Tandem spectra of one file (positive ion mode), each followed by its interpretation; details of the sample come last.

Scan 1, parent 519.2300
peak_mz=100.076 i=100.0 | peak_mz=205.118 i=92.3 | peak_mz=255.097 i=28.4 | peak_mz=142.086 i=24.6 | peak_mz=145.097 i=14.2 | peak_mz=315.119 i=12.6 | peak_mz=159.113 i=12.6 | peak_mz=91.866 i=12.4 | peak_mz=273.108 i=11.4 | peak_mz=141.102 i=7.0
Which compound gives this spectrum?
C21H35N4O11+; most likely C21H34N4O11 as [M+H]+. No structure assigned. Likely class: Carboxylic acids and derivatives. (p = 0.94). Eluted at 187 s.
Fragment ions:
m/z 315.119 C13H19N2O7+
m/z 273.108 C11H17N2O6+
m/z 255.097 C11H15N2O5+
m/z 205.118 C8H17N2O4+
m/z 159.113 C7H15N2O2+
m/z 145.097 C6H13N2O2+
m/z 142.086 C7H12NO2+
m/z 141.102 C7H13N2O+
m/z 100.076 C5H10NO+
Possible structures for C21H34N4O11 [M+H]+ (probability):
CC(=O)N(O)CCCCC(NC(=O)CC(=O)CC(=O)NC(CCCCN(O)C(C)=O)C(=O)O)C(=O)O (in silico) 0.13
none of these 0.87

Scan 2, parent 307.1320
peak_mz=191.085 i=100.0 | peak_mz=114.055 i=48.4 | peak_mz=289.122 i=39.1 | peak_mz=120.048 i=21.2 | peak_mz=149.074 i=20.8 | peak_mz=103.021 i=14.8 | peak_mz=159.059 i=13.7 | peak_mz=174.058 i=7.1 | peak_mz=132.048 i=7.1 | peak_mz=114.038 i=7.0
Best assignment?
C12H23N2O5S+; most likely C12H22N2O5S as [M+H]+. No structure assigned. Likely class: Carboxylic acids and derivatives. (p = 0.99). Eluted at 161 s.
Fragment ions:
m/z 289.122 C12H21N2O4S+ (loss of H2O)
m/z 191.085 C7H15N2O2S+ (loss of C5H8O3)
m/z 174.058 C7H12NO2S+ (loss of C5H11NO3)
m/z 159.059 C6H11N2OS+ (loss of C6H12O4)
m/z 149.074 C5H13N2OS+ (loss of C7H10O4)
m/z 132.048 C5H10NOS+ (loss of C7H13NO4)
m/z 120.048 C4H10NOS+ (loss of C8H13NO4)
m/z 114.055 C5H8NO2+ (loss of C7H15NO3S)
m/z 114.038 C5H8NS+ (loss of C7H15NO5)
m/z 103.021 C4H7OS+

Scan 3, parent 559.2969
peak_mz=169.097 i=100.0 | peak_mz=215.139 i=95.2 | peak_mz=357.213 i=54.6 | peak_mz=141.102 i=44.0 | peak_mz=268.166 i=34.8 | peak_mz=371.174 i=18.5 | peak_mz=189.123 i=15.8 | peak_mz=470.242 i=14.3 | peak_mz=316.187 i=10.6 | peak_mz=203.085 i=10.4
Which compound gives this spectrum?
Unknown. Eluted at 181 s.

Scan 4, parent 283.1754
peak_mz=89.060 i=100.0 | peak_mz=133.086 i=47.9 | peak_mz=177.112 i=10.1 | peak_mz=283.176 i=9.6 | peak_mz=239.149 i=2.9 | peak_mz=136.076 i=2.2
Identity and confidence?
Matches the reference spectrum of Hexaethylene glycol. Formula C12H26O7, ion [M+H]+, structure OCCOCCOCCOCCOCCOCCO. Regioisomers cannot be ruled out by MS2. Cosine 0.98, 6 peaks. Eluted at 166 s.
Fragment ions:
m/z 283.176 precursor
m/z 239.149 C10H23O6+ (loss of C2H4O)
m/z 177.112 C8H17O4+ from *CCOCCOCCOCCO
m/z 133.086 C6H13O3+ from *CCOCCOCCO
m/z 89.060 C4H9O2+ from *CCOCCO

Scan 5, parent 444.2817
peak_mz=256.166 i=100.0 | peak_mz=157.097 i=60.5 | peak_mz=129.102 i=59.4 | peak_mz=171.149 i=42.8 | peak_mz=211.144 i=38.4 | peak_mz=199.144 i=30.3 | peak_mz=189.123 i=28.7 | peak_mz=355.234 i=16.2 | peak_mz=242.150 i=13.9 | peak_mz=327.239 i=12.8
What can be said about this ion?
C20H38N5O6+; most likely C20H37N5O6 as [M+H]+. No structure assigned. (p = 0.95). Eluted at 180 s.
Fragment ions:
m/z 355.234 C17H31N4O4+ (loss of C3H7NO2)
m/z 327.239 C16H31N4O3+ (loss of C4H7NO3)
m/z 256.166 C12H22N3O3+ (loss of C8H16N2O3)
m/z 242.150 C11H20N3O3+
m/z 211.144 C11H19N2O2+
m/z 199.144 C10H19N2O2+
m/z 189.123 C8H17N2O3+
m/z 171.149 C9H19N2O+
m/z 157.097 C7H13N2O2+
m/z 129.102 C6H13N2O+

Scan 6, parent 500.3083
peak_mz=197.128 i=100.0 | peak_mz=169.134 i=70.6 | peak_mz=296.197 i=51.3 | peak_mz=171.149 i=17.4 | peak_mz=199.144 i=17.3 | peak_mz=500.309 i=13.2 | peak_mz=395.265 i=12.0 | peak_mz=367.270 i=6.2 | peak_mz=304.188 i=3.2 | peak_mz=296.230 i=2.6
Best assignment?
C23H42N5O7+; most likely C23H41N5O7 as [M+H]+. No structure assigned. (p = 0.98). Eluted at 172 s.
Fragment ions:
m/z 500.309 precursor
m/z 395.265 C20H35N4O4+ (loss of C3H7NO3)
m/z 296.197 C15H26N3O3+
m/z 199.144 C10H19N2O2+
m/z 197.128 C10H17N2O2+
m/z 171.149 C9H19N2O+
m/z 169.134 C9H17N2O+
Possible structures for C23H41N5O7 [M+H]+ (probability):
CC(C)C(NC(=O)C1CCCN1)C(=O)NC(C(=O)NC(C(=O)NC(CO)C(=O)O)C(C)C)C(C)C (in silico) 0.16
none of these 0.84

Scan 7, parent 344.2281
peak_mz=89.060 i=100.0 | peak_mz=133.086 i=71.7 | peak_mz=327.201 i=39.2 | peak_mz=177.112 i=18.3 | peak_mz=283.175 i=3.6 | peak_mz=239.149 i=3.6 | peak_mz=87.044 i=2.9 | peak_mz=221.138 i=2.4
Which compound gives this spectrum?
C14H30O8, seen as [M+NH4]+; assigned to heptaethylene glycol, OCCOCCOCCOCCOCCOCCOCCO. (p = 0.96). Eluted at 185 s.
Fragment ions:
m/z 327.201 C14H31O8+ (loss of NH3)
m/z 177.112 C8H17O4+ from *CCOCCOCCOCCO
m/z 133.086 C6H13O3+ from *CCOCCOCCO
m/z 89.060 C4H9O2+ from *CCOCCO
Possible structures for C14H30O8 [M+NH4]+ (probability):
heptaethylene glycol, OCCOCCOCCOCCOCCOCCOCCO 0.96
none of these 0.04

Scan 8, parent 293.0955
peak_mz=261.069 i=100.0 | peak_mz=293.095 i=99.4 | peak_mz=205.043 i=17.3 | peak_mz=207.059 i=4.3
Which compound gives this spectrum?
Tentative composition C14H17N2O3S+. (p = 0.78). Eluted at 180 s.
Fragment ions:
m/z 293.095 precursor
m/z 261.069 C13H13N2O2S+ (loss of CH4O)
m/z 207.059 C10H11N2OS+ (loss of C4H6O2)
m/z 205.043 C10H9N2OS+ (loss of C4H8O2)
Possible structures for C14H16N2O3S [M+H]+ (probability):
COC(=O)C(C)Sc1nccn1-c1cccc(OC)c1 0.25
COC(=O)C(C)Sc1nccn1-c1ccc(OC)cc1 0.04
none of these 0.71

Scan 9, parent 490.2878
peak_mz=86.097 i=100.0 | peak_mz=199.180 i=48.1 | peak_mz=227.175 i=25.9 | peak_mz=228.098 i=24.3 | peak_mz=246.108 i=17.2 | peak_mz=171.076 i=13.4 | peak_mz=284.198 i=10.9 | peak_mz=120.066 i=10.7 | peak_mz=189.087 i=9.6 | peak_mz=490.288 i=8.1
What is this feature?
C21H40N5O8+; most likely C21H39N5O8 as [M+H]+. No structure assigned. Likely class: Polypeptides. (p = 1.00). Eluted at 169 s.
Fragment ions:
m/z 490.288 precursor
m/z 284.198 C14H26N3O3+
m/z 246.108 C9H16N3O5+
m/z 228.098 C9H14N3O4+
m/z 227.175 C12H23N2O2+
m/z 199.180 C11H23N2O+
m/z 189.087 C7H13N2O4+
m/z 171.076 C7H11N2O3+
m/z 120.066 C4H10NO3+
m/z 86.097 C5H12N+

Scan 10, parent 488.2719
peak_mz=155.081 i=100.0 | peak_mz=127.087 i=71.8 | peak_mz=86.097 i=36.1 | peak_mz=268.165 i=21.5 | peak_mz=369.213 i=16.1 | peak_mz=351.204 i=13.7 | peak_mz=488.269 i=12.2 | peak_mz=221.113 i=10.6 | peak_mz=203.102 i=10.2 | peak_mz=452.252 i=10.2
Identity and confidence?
C21H38N5O8+; most likely C21H37N5O8 as [M+H]+. No structure assigned. Likely class: Polypeptides. (p = 0.97). Eluted at 167 s.
Fragment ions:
m/z 488.269 precursor
m/z 452.252 C21H34N5O6+ (loss of 2 H2O)
m/z 369.213 C17H29N4O5+ (loss of C4H9NO3)
m/z 351.204 C17H27N4O4+ (loss of C4H11NO4)
m/z 268.165 C13H22N3O3+
m/z 221.113 C8H17N2O5+
m/z 203.102 C8H15N2O4+
m/z 155.081 C7H11N2O2+
m/z 127.087 C6H11N2O+
m/z 86.097 C5H12N+
Possible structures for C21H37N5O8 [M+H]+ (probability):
CC(C)CC(NC(=O)C1CCCN1C(=O)CN)C(=O)NC(C(=O)NC(C(=O)O)C(C)O)C(C)O (in silico) 0.10
none of these 0.90

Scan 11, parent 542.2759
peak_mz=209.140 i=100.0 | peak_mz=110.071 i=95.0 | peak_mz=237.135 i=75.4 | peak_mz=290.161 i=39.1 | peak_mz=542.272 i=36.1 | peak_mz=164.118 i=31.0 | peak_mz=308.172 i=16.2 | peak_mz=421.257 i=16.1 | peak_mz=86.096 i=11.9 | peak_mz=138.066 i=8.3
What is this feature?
C23H40N7O6S+; most likely C23H39N7O6S as [M+H]+. No structure assigned. (p = 0.97). Eluted at 174 s.
Fragment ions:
m/z 542.272 precursor
m/z 421.257 C20H33N6O4+ (loss of C3H7NO2S)
m/z 308.172 C14H22N5O3+
m/z 237.135 C11H17N4O2+
m/z 209.140 C10H17N4O+
m/z 164.118 C9H14N3+
m/z 138.066 C6H8N3O+
m/z 110.071 C5H8N3+
m/z 86.096 C5H12N+

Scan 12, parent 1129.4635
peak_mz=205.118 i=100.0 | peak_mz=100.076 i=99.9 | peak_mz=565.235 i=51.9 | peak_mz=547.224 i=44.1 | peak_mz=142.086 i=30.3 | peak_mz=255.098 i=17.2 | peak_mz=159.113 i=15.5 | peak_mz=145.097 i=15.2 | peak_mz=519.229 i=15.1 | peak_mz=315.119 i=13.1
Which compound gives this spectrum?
Ion formula C44H73N8O26+; adduct and structure open. Likely class: Carboxylic acids and derivatives. (p = 0.99). Eluted at 185 s.
Fragment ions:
m/z 205.118 C8H17N2O4+
m/z 159.113 C7H15N2O2+
m/z 145.097 C6H13N2O2+
m/z 142.086 C7H12NO2+
m/z 100.076 C5H10NO+

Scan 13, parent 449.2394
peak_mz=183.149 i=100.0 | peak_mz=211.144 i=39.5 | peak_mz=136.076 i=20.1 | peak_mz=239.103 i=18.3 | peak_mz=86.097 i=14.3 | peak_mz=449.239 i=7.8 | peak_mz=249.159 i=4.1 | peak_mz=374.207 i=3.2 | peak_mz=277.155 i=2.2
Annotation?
C22H33N4O6+; most likely C22H32N4O6 as [M+H]+. No structure assigned. Likely class: Polypeptides. (p = 1.00). Eluted at 182 s.
Fragment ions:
m/z 449.239 precursor
m/z 249.159 C14H21N2O2+
m/z 239.103 C11H15N2O4+
m/z 211.144 C11H19N2O2+
m/z 183.149 C10H19N2O+
m/z 136.076 C8H10NO+
m/z 86.097 C5H12N+
Possible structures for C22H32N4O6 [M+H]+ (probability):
CC(C)CC(NC(=O)C1CCCN1)C(=O)NC(Cc1ccc(O)cc1)C(=O)NCC(=O)O (in silico) 0.09
CCC(C)C(NC(=O)C1CCCN1)C(=O)NC(Cc1ccc(O)cc1)C(=O)NCC(=O)O (in silico) 0.06
none of these 0.85

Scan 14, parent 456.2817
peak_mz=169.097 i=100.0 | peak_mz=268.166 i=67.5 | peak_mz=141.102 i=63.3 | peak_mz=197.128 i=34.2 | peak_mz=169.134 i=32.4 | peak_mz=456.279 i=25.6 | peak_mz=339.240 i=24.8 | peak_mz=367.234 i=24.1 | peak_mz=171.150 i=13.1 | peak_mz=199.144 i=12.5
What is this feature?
C21H38N5O6+; most likely C21H37N5O6 as [M+H]+. No structure assigned. Likely class: Polypeptides. (p = 0.99). Eluted at 162 s.
Fragment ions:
m/z 456.279 precursor
m/z 367.234 C18H31N4O4+ (loss of C3H7NO2)
m/z 339.240 C17H31N4O3+ (loss of C4H7NO3)
m/z 268.166 C13H22N3O3+ (loss of C8H16N2O3)
m/z 199.144 C10H19N2O2+
m/z 197.128 C10H17N2O2+
m/z 171.150 C9H19N2O+
m/z 169.134 C9H17N2O+
m/z 169.097 C8H13N2O2+
m/z 141.102 C7H13N2O+
Possible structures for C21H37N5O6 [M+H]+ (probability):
CC(N)C(=O)N1CCCC1C(=O)NC(C(=O)NC(C(=O)NC(C)C(=O)O)C(C)C)C(C)C (in silico) 0.22
none of these 0.78

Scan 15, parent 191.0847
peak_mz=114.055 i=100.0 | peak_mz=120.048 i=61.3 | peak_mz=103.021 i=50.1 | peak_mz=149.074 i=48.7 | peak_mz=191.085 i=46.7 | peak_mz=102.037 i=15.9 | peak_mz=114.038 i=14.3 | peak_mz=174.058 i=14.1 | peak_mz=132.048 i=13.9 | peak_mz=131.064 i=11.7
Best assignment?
Ion formula C7H15N2O2S+; adduct and structure open. Likely class: Carboxylic acids and derivatives. (p = 1.00). Eluted at 162 s.
Fragment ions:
m/z 191.085 precursor
m/z 174.058 C7H12NO2S+ (loss of NH3)
m/z 149.074 C5H13N2OS+ (loss of C2H2O)
m/z 132.048 C5H10NOS+ (loss of C2H5NO)
m/z 131.064 C5H11N2S+ (loss of C2H4O2)
m/z 120.048 C4H10NOS+ (loss of C3H5NO)
m/z 114.055 C5H8NO2+ (loss of C2H7NS)
m/z 114.038 C5H8NS+ (loss of C2H7NO2)
m/z 103.021 C4H7OS+ (loss of C3H8N2O)
m/z 102.037 C4H8NS+ (loss of C3H7NO2)

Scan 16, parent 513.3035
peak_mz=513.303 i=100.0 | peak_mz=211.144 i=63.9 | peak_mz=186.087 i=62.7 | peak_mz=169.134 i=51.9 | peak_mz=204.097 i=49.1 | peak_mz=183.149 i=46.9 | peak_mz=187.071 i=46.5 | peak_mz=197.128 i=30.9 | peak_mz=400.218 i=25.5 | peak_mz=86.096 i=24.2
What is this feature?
C23H41N6O7+; most likely C23H40N6O7 as [M+H]+. No structure assigned. Likely class: Polypeptides. (p = 1.00). Eluted at 174 s.
Fragment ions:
m/z 513.303 precursor
m/z 400.218 C17H30N5O6+ (loss of C6H11NO)
m/z 211.144 C11H19N2O2+
m/z 204.097 C7H14N3O4+
m/z 197.128 C10H17N2O2+
m/z 187.071 C7H11N2O4+
m/z 186.087 C7H12N3O3+
m/z 183.149 C10H19N2O+
m/z 169.134 C9H17N2O+
m/z 86.096 C5H12N+

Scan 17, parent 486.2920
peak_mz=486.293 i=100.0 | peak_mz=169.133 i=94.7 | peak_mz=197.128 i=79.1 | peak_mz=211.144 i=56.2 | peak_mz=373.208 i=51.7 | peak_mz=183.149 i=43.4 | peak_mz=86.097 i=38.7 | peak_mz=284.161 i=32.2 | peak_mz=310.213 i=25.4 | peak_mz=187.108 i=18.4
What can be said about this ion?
C22H40N5O7+; most likely C22H39N5O7 as [M+H]+. No structure assigned. Likely class: Polypeptides. (p = 0.99). Eluted at 184 s.
Fragment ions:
m/z 486.293 precursor
m/z 373.208 C16H29N4O6+ (loss of C6H11NO)
m/z 310.213 C16H28N3O3+ (loss of C6H12N2O4)
m/z 284.161 C13H22N3O4+
m/z 211.144 C11H19N2O2+
m/z 197.128 C10H17N2O2+
m/z 187.108 C8H15N2O3+
m/z 183.149 C10H19N2O+
m/z 169.133 C9H17N2O+
m/z 86.097 C5H12N+

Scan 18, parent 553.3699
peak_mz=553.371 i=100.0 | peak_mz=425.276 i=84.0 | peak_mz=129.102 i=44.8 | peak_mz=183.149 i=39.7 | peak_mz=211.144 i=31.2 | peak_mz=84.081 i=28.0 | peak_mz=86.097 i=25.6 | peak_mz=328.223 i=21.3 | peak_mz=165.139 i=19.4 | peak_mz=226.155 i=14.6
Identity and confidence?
C27H49N6O6+; most likely C27H48N6O6 as [M+H]+. No structure assigned. (p = 0.96). Eluted at 184 s.
Fragment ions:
m/z 553.371 precursor
m/z 425.276 C21H37N4O5+ (loss of C6H12N2O)
m/z 328.223 C16H30N3O4+
m/z 226.155 C11H20N3O2+
m/z 211.144 C11H19N2O2+
m/z 183.149 C10H19N2O+
m/z 165.139 C10H17N2+
m/z 129.102 C6H13N2O+
m/z 86.097 C5H12N+
m/z 84.081 C5H10N+
Possible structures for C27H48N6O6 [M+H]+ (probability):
CC(C)CC(NC(=O)C1CCCN1C(=O)C1CCCN1C(=O)C(N)CCCCN)C(=O)NC(C(=O)O)C(C)C (in silico) 0.10
CCC(C)C(NC(=O)C1CCCN1C(=O)C1CCCN1C(=O)C(N)CCCCN)C(=O)NC(C(=O)O)C(C)C (in silico) 0.04
none of these 0.86

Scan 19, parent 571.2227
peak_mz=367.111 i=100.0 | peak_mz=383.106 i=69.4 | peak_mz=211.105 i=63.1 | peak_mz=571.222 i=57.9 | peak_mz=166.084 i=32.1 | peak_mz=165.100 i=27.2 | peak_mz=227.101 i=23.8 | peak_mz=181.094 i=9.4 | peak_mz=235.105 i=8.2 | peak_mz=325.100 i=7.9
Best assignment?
C22H36N4NaO12+; most likely C22H36N4O12 as [M+Na]+. No structure assigned. Likely class: Carboxylic acids and derivatives. Another ion of the same compound would help confirm this. (p = 0.93). Eluted at 174 s.
Fragment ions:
m/z 571.222 precursor
m/z 227.101 C8H16N2NaO4+
m/z 211.105 C8H16N2NaO3+
m/z 181.094 C7H14N2NaO2+
m/z 166.084 C7H13NNaO2+
m/z 165.100 C7H14N2NaO+

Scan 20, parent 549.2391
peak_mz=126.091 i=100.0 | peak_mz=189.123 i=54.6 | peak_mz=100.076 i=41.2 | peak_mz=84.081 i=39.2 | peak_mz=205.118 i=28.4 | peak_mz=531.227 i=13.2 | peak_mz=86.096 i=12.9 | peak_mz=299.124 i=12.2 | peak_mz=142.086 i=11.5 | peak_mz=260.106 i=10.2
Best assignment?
C22H37N4O12+; most likely C22H36N4O12 as [M+H]+. No structure assigned. Likely class: Carboxylic acids and derivatives. (p = 1.00). Eluted at 179 s.
Fragment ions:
m/z 531.227 C22H35N4O11+ (loss of H2O)
m/z 299.124 C13H19N2O6+
m/z 260.106 C18H14NO+
m/z 205.118 C8H17N2O4+
m/z 189.123 C8H17N2O3+
m/z 142.086 C7H12NO2+
m/z 126.091 C7H12NO+
m/z 100.076 C5H10NO+
m/z 86.096 C5H12N+
m/z 84.081 C5H10N+

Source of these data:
Organism or sample type: Escherichia coli
Acquired on: Q Exactive
Preparation in this study: Extracts of bacterial cultures analysed by LC-MS/MS on a Q Exactive for feature-based molecular networking.
Run details: strain: Nissle
Project: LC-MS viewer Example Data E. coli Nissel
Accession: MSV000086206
